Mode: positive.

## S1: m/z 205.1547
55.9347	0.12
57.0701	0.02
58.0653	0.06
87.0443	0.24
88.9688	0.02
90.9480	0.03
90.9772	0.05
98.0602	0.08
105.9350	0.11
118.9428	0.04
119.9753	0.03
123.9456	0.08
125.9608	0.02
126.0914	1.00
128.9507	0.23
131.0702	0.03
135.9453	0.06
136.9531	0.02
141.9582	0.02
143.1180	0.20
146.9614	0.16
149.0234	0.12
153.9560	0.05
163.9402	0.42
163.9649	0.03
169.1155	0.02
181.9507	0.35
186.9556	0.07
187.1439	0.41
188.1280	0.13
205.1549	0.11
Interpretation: C9H21N2O3+; most likely C9H20N2O3 as [M+H]+. No structure assigned. Confidence 0.94. Observed at 0.8 min.
Peak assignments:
58.0653: C3H8N+
87.0443: C4H7O2+
98.0602: C5H8NO+
126.0914: C7H12NO+ loss of C2H9NO2
143.1180: C7H15N2O+ loss of C2H6O2
187.1439: C9H19N2O2+ loss of H2O
188.1280: C9H18NO3+ loss of NH3
205.1549: C9H21N2O3+ (precursor)

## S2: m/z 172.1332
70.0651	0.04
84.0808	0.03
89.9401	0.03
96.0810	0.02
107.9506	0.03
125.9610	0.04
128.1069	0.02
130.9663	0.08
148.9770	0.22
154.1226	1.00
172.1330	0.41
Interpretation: C9H18NO2+; most likely C9H17NO2 as [M+H]+. No structure assigned. Confidence 0.92. Observed at 1.0 min.
Peak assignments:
70.0651: C4H8N+
154.1226: C9H16NO+ loss of H2O
172.1330: C9H18NO2+ (precursor)

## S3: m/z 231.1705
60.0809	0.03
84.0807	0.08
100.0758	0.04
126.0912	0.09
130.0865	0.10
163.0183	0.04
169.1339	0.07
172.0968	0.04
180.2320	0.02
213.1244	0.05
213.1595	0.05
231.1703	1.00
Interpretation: Ion formula C11H23N2O3+; adduct and structure open. Confidence 0.97. Observed at 1.1 min.
Peak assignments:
60.0809: C3H10N+
84.0807: C5H10N+
100.0758: C5H10NO+
126.0912: C7H12NO+
130.0865: C6H12NO2+
169.1339: C9H17N2O+ loss of C2H6O2
172.0968: C8H14NO3+ loss of C3H9N
213.1595: C11H21N2O2+ loss of H2O
231.1703: C11H23N2O3+ (precursor)
Possible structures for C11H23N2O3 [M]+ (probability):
(5-acetamido-5-carboxypentyl)-trimethylazanium, CC(=O)NC(CCCC[N+](C)(C)C)C(=O)O: 0.30
none of these: 0.70

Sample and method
Species named by the depositors: Cyanobacteria
Mass spectrometer: Q Exactive
Study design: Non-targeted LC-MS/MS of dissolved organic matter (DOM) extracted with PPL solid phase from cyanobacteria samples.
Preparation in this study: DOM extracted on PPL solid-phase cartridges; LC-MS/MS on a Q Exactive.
Material: dissolved organic matter PPL extract
Extract: PPL solid phase extraction
Title: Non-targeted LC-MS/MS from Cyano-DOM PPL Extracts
